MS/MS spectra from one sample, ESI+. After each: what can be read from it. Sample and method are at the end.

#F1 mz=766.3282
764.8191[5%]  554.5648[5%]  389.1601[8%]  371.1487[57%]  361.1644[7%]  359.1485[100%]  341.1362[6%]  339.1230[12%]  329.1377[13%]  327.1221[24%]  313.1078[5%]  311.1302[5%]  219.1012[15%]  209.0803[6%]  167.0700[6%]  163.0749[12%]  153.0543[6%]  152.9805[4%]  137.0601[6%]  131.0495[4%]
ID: Likely formula C37H48O16 ([M+NH4]+, ion C37H52NO16+). Class: 2-arylbenzofuran flavonoids. Elutes at 4.9 min.
Peak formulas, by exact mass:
- 389.1601 C21H25O7+
- 371.1487 C21H23O6+
- 361.1644 C20H25O6+
- 359.1485 C20H23O6+
- 339.1230 C20H19O5+
- 329.1377 C19H21O5+
- 327.1221 C19H19O5+
- 313.1078 C18H17O5+
- 219.1012 C13H15O3+
- 209.0803 C11H13O4+
- 167.0700 C9H11O3+
- 163.0749 C10H11O2+
- 153.0543 C8H9O3+
- 137.0601 C8H9O2+

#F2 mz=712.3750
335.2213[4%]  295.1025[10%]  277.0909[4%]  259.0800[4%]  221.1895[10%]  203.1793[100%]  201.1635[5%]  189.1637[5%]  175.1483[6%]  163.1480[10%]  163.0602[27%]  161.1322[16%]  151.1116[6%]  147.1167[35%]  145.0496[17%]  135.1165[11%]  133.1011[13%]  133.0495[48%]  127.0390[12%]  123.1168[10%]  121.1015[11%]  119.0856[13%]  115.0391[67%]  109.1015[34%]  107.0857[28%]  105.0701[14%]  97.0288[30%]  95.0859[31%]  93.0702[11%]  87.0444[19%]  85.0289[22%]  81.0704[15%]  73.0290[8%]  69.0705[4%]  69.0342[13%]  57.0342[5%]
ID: Likely formula C32H54O16 ([M+NH4]+, ion C32H58NO16+). Class: Prenol lipids. Elutes at 4.9 min.
Peak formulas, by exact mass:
- 295.1025 C11H19O9+
- 221.1895 C15H25O+
- 203.1793 C15H23+
- 201.1635 C15H21+
- 189.1637 C14H21+
- 175.1483 C13H19+
- 163.1480 C12H19+
- 163.0602 C6H11O5+
- 161.1322 C12H17+
- 151.1116 C10H15O+
- 147.1167 C11H15+
- 145.0496 C6H9O4+
- 135.1165 C10H15+
- 133.1011 C10H13+
- 133.0495 C5H9O4+
- 127.0390 C6H7O3+
- 123.1168 C9H15+
- 121.1015 C9H13+
- 119.0856 C9H11+
- 115.0391 C5H7O3+
- 109.1015 C8H13+
- 107.0857 C8H11+
- 105.0701 C8H9+
- 97.0288 C5H5O2+
- 95.0859 C7H11+
- 93.0702 C7H9+
- 87.0444 C4H7O2+
- 85.0289 C4H5O2+
- 81.0704 C6H9+
- 73.0290 C3H5O2+
- 69.0342 C4H5O+
- 57.0342 C3H5O+

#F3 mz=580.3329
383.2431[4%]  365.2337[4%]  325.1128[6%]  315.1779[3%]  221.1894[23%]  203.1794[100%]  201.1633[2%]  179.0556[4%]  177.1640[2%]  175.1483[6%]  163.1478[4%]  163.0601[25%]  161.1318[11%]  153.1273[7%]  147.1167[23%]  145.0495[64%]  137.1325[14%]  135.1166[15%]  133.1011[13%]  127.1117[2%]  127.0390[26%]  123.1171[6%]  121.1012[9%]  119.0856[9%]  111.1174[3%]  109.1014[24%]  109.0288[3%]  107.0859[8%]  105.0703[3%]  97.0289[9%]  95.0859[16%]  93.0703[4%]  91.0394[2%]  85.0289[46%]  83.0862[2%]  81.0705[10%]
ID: Likely formula C27H46O12 ([M+NH4]+, ion C27H50NO12+). Elutes at 5.0 min.
Peak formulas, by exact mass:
- 325.1128 C12H21O10+
- 221.1894 C15H25O+
- 203.1794 C15H23+
- 179.0556 C6H11O6+
- 175.1483 C13H19+
- 163.1478 C12H19+
- 163.0601 C6H11O5+
- 161.1318 C12H17+
- 153.1273 C10H17O+
- 147.1167 C11H15+
- 145.0495 C6H9O4+
- 137.1325 C10H17+
- 135.1166 C10H15+
- 133.1011 C10H13+
- 127.0390 C6H7O3+
- 123.1171 C9H15+
- 121.1012 C9H13+
- 119.0856 C9H11+
- 109.1014 C8H13+
- 107.0859 C8H11+
- 97.0289 C5H5O2+
- 95.0859 C7H11+
- 93.0703 C7H9+
- 85.0289 C4H5O2+
- 81.0705 C6H9+

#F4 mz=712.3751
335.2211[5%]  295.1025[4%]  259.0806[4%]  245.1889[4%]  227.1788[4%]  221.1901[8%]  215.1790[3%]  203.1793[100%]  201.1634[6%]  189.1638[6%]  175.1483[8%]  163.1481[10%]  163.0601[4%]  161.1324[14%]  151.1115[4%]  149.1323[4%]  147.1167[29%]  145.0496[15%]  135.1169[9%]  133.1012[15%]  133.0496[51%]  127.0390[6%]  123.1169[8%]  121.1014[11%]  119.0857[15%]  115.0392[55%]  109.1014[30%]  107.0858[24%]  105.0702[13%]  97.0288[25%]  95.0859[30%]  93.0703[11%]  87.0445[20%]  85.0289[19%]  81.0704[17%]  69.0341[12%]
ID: Likely formula C32H54O16 ([M+NH4]+, ion C32H58NO16+). Class: Prenol lipids. Elutes at 4.9 min.
Peak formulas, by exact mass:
- 335.2211 C20H31O4+
- 295.1025 C11H19O9+
- 221.1901 C15H25O+
- 203.1793 C15H23+
- 201.1634 C15H21+
- 189.1638 C14H21+
- 175.1483 C13H19+
- 163.1481 C12H19+
- 163.0601 C6H11O5+
- 161.1324 C12H17+
- 151.1115 C10H15O+
- 149.1323 C11H17+
- 147.1167 C11H15+
- 145.0496 C6H9O4+
- 135.1169 C10H15+
- 133.1012 C10H13+
- 133.0496 C5H9O4+
- 127.0390 C6H7O3+
- 123.1169 C9H15+
- 121.1014 C9H13+
- 119.0857 C9H11+
- 115.0392 C5H7O3+
- 109.1014 C8H13+
- 107.0858 C8H11+
- 105.0702 C8H9+
- 97.0288 C5H5O2+
- 95.0859 C7H11+
- 93.0703 C7H9+
- 87.0445 C4H7O2+
- 85.0289 C4H5O2+
- 81.0704 C6H9+
- 69.0341 C4H5O+

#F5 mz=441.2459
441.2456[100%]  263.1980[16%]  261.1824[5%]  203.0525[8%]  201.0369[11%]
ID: Likely formula C21H38O8 ([M+Na]+, ion C21H38NaO8+). Elutes at 4.9 min.
Peak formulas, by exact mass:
- 441.2456 C21H38NaO8+ precursor
- 263.1980 C15H28NaO2+
- 261.1824 C15H26NaO2+
- 203.0525 C6H12NaO6+
- 201.0369 C6H10NaO6+

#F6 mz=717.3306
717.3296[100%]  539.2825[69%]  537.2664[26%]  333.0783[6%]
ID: Likely formula C32H54O16 ([M+Na]+, ion C32H54NaO16+). Class: Prenol lipids. This ion alone may not settle the call. Elutes at 4.9 min.
Peak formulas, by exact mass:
- 717.3296 C32H54NaO16+ precursor
- 539.2825 C26H44NaO10+
- 537.2664 C26H42NaO10+
- 333.0783 C11H18NaO10+

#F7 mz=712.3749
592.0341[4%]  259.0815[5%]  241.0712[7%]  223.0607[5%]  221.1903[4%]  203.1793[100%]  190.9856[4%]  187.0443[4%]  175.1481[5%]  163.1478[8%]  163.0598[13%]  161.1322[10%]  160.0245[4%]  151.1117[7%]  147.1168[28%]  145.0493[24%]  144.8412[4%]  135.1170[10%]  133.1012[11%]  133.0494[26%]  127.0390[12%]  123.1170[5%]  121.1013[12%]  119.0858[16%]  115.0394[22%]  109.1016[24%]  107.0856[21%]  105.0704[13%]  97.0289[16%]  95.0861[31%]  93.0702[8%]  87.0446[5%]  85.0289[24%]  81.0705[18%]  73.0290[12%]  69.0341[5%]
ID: Likely formula C32H54O16 ([M+NH4]+, ion C32H58NO16+). Class: Prenol lipids. Elutes at 4.9 min.
Peak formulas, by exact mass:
- 259.0815 C11H15O7+
- 241.0712 C11H13O6+
- 223.0607 C11H11O5+
- 203.1793 C15H23+
- 175.1481 C13H19+
- 163.1478 C12H19+
- 163.0598 C6H11O5+
- 161.1322 C12H17+
- 151.1117 C10H15O+
- 147.1168 C11H15+
- 145.0493 C6H9O4+
- 135.1170 C10H15+
- 133.1012 C10H13+
- 133.0494 C5H9O4+
- 127.0390 C6H7O3+
- 123.1170 C9H15+
- 121.1013 C9H13+
- 119.0858 C9H11+
- 115.0394 C5H7O3+
- 109.1016 C8H13+
- 107.0856 C8H11+
- 105.0704 C8H9+
- 97.0289 C5H5O2+
- 95.0861 C7H11+
- 93.0702 C7H9+
- 87.0446 C4H7O2+
- 85.0289 C4H5O2+
- 81.0705 C6H9+
- 73.0290 C3H5O2+
- 69.0341 C4H5O+

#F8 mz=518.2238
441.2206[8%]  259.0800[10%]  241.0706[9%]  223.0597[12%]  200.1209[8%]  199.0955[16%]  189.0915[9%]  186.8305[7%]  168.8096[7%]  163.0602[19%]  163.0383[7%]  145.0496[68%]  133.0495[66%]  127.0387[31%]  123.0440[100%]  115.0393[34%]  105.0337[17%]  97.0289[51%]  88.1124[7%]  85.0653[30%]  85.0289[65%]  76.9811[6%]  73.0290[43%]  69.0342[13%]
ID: Likely formula C23H32O12 ([M+NH4]+, ion C23H36NO12+). Elutes at 5.0 min.
Peak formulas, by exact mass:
- 241.0706 C11H13O6+
- 223.0597 C11H11O5+
- 189.0915 C12H13O2+
- 163.0602 C6H11O5+
- 163.0383 C9H7O3+
- 145.0496 C6H9O4+
- 133.0495 C5H9O4+
- 127.0387 C6H7O3+
- 123.0440 C7H7O2+
- 115.0393 C5H7O3+
- 105.0337 C7H5O+
- 97.0289 C5H5O2+
- 85.0653 C5H9O+
- 85.0289 C4H5O2+
- 73.0290 C3H5O2+
- 69.0342 C4H5O+

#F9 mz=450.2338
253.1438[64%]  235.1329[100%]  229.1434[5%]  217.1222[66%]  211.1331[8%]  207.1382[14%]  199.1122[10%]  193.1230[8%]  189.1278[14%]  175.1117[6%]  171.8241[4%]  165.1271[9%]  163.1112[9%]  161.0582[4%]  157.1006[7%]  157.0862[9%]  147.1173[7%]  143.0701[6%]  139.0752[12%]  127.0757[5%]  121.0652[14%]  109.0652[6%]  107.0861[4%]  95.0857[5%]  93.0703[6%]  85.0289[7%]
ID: Likely formula C20H32O10 ([M+NH4]+, ion C20H36NO10+). Elutes at 5.0 min.
Peak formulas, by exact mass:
- 253.1438 C14H21O4+
- 235.1329 C14H19O3+
- 229.1434 C12H21O4+
- 217.1222 C14H17O2+
- 211.1331 C12H19O3+
- 207.1382 C13H19O2+
- 199.1122 C14H15O+
- 193.1230 C12H17O2+
- 189.1278 C13H17O+
- 175.1117 C12H15O+
- 165.1271 C11H17O+
- 163.1112 C11H15O+
- 157.1006 C12H13+
- 157.0862 C8H13O3+
- 147.1173 C11H15+
- 143.0701 C7H11O3+
- 139.0752 C8H11O2+
- 127.0757 C7H11O2+
- 121.0652 C8H9O+
- 109.0652 C7H9O+
- 107.0861 C8H11+
- 95.0857 C7H11+
- 93.0703 C7H9+
- 85.0289 C4H5O2+

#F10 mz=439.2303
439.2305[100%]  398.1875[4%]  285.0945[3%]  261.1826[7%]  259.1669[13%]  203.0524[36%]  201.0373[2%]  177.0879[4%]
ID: Likely formula C21H36O8 ([M+Na]+, ion C21H36NaO8+). Class: Prenol lipids. Elutes at 5.0 min.
Peak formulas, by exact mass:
- 439.2305 C21H36NaO8+ precursor
- 285.0945 C11H18NaO7+
- 261.1826 C15H26NaO2+
- 259.1669 C15H24NaO2+
- 203.0524 C6H12NaO6+
- 201.0373 C6H10NaO6+
- 177.0879 C9H14NaO2+

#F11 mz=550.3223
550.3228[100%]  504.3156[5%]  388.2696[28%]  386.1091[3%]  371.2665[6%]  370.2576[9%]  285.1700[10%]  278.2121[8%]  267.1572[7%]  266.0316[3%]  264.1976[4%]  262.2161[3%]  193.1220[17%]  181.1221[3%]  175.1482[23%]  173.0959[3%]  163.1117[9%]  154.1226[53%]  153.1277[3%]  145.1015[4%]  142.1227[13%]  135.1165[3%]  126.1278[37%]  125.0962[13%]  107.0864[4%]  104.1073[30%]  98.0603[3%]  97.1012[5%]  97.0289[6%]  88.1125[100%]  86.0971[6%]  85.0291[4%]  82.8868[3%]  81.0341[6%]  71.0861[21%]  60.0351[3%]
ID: Ion formula probably C26H48NO11+. Elutes at 4.9 min.
Peak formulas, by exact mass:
- 550.3228 C26H48NO11+ precursor
- 504.3156 C25H46NO9+
- 388.2696 C20H38NO6+
- 370.2576 C20H36NO5+
- 285.1700 C15H25O5+
- 278.2121 C17H28NO2+
- 193.1220 C12H17O2+
- 175.1482 C13H19+
- 163.1117 C11H15O+
- 154.1226 C9H16NO+
- 142.1227 C8H16NO+
- 126.1278 C8H16N+
- 125.0962 C8H13O+
- 107.0864 C8H11+
- 104.1073 C5H14NO+
- 97.1012 C7H13+
- 97.0289 C5H5O2+
- 88.1125 C5H14N+
- 86.0971 C5H12N+
- 81.0341 C5H5O+
- 71.0861 C5H11+

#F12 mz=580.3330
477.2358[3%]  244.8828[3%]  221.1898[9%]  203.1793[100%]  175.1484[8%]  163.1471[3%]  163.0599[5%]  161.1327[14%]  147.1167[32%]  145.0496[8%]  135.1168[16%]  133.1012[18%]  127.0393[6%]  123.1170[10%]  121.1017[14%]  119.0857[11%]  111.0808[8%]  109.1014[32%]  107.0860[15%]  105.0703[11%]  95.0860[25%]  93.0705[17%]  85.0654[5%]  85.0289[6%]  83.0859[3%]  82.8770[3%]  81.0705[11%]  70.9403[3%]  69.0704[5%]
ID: Likely formula C27H46O12 ([M+NH4]+, ion C27H50NO12+). Class: Prenol lipids. Elutes at 4.9 min.
Peak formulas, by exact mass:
- 221.1898 C15H25O+
- 203.1793 C15H23+
- 175.1484 C13H19+
- 163.0599 C6H11O5+
- 161.1327 C12H17+
- 147.1167 C11H15+
- 145.0496 C6H9O4+
- 135.1168 C10H15+
- 133.1012 C10H13+
- 127.0393 C6H7O3+
- 123.1170 C9H15+
- 121.1017 C9H13+
- 119.0857 C9H11+
- 111.0808 C7H11O+
- 109.1014 C8H13+
- 107.0860 C8H11+
- 105.0703 C8H9+
- 95.0860 C7H11+
- 93.0705 C7H9+
- 85.0654 C5H9O+
- 85.0289 C4H5O2+
- 81.0705 C6H9+
- 69.0704 C5H9+

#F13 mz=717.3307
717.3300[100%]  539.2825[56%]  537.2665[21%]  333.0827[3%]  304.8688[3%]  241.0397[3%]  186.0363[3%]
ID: Likely formula C32H54O16 ([M+Na]+, ion C32H54NaO16+). Class: Prenol lipids. This ion alone may not settle the call. Elutes at 4.9 min.
Peak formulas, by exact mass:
- 717.3300 C32H54NaO16+ precursor
- 539.2825 C26H44NaO10+
- 537.2665 C26H42NaO10+
- 333.0827 C13H17O10+

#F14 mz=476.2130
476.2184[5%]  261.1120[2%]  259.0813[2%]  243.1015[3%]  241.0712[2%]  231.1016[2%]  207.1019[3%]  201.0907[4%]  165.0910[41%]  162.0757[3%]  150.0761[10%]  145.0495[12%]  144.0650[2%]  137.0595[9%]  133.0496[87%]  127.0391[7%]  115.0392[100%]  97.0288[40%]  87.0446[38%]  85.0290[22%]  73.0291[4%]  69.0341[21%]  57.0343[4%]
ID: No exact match. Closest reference: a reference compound, CC(C)=CCc1cc(OC2OC(COC3OCC(O)(CO)C3O)C(O)C(O)C2O)ccc1O ([M+NH4]+ 490.2283), shifted by -14.0157 (-CH2). So [M+NH4]+ of C21H30O11. Most simply one CH2 fewer (demethylated form or lower homolog), position undetermined. The formula is firmer than the structure. Elutes at 4.9 min.
Peak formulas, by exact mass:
- 476.2184 C21H34NO11+ precursor
- 261.1120 C15H17O4+
- 259.0813 C11H15O7+
- 243.1015 C15H15O3+
- 241.0712 C11H13O6+
- 231.1016 C14H15O3+
- 207.1019 C12H15O3+
- 165.0910 C10H13O2+
- 150.0761 C5H12NO4+
- 145.0495 C6H9O4+
- 133.0496 C5H9O4+
- 127.0391 C6H7O3+
- 115.0392 C5H7O3+
- 97.0288 C5H5O2+
- 87.0446 C4H7O2+
- 85.0290 C4H5O2+
- 73.0291 C3H5O2+
- 69.0341 C4H5O+
- 57.0343 C3H5O+

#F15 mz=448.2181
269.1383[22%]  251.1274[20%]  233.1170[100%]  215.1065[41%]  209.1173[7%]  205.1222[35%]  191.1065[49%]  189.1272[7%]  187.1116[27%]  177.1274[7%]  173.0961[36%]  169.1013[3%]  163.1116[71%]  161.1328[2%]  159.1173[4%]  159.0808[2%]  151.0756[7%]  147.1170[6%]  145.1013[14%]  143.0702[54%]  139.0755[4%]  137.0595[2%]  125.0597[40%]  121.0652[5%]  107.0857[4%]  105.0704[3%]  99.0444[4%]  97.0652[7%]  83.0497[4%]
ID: Likely formula C20H30O10 ([M+NH4]+, ion C20H34NO10+). Elutes at 5.0 min.
Peak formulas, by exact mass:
- 269.1383 C14H21O5+
- 251.1274 C14H19O4+
- 233.1170 C14H17O3+
- 215.1065 C14H15O2+
- 209.1173 C12H17O3+
- 205.1222 C13H17O2+
- 191.1065 C12H15O2+
- 189.1272 C13H17O+
- 187.1116 C13H15O+
- 177.1274 C12H17O+
- 173.0961 C12H13O+
- 163.1116 C11H15O+
- 151.0756 C9H11O2+
- 147.1170 C11H15+
- 145.1013 C11H13+
- 143.0702 C7H11O3+
- 139.0755 C8H11O2+
- 125.0597 C7H9O2+
- 121.0652 C8H9O+
- 107.0857 C8H11+
- 97.0652 C6H9O+
Candidates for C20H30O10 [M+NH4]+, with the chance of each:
- CC(C=CC(=O)O)=CC=CCC(OC1OC(CO)C(O)C(O)C1O)C(C)CC(=O)O: 0.41
- something else: 0.59

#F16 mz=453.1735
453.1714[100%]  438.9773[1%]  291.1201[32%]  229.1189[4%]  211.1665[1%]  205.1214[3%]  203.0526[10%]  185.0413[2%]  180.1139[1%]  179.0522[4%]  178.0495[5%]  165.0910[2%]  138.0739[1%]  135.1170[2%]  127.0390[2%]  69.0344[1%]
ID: Likely formula C20H30O10 ([M+Na]+, ion C20H30NaO10+). Elutes at 5.0 min.
Peak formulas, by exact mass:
- 453.1714 C20H30NaO10+ precursor
- 291.1201 C14H20NaO5+
- 229.1189 C13H18NaO2+
- 205.1214 C13H17O2+
- 203.0526 C6H12NaO6+
- 185.0413 C6H10NaO5+
- 165.0910 C10H13O2+
- 135.1170 C10H15+
- 127.0390 C6H7O3+

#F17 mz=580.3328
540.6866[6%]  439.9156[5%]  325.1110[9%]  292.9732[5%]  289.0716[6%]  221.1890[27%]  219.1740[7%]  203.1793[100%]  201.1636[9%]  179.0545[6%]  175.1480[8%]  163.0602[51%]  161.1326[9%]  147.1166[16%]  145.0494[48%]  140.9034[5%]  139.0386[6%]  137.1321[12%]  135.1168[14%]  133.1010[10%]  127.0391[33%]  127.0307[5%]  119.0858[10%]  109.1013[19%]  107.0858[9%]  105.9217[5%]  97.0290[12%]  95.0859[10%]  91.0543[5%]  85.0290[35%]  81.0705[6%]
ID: Likely formula C27H46O12 ([M+NH4]+, ion C27H50NO12+). Elutes at 5.0 min.
Peak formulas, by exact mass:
- 289.0716 C15H13O6+
- 219.1740 C15H23O+
- 203.1793 C15H23+
- 201.1636 C15H21+
- 179.0545 C6H11O6+
- 175.1480 C13H19+
- 163.0602 C6H11O5+
- 161.1326 C12H17+
- 147.1166 C11H15+
- 145.0494 C6H9O4+
- 139.0386 C7H7O3+
- 137.1321 C10H17+
- 135.1168 C10H15+
- 133.1010 C10H13+
- 127.0391 C6H7O3+
- 119.0858 C9H11+
- 109.1013 C8H13+
- 107.0858 C8H11+
- 97.0290 C5H5O2+
- 95.0859 C7H11+
- 91.0543 C7H7+
- 85.0290 C4H5O2+
- 81.0705 C6H9+

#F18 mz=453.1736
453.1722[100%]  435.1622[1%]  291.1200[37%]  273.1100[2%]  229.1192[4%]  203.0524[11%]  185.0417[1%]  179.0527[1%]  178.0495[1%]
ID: Likely formula C20H30O10 ([M+Na]+, ion C20H30NaO10+). Elutes at 5.0 min.
Peak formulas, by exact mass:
- 453.1722 C20H30NaO10+ precursor
- 291.1200 C14H20NaO5+
- 273.1100 C14H18NaO4+
- 229.1192 C13H18NaO2+
- 203.0524 C6H12NaO6+

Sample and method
Source: Malvaviscus arboreus
MS platform: Orbitrap Fusion
Setting: botanical garden, adult live plants
Material: leaf
Data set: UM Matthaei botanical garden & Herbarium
Tags: Plant peptides
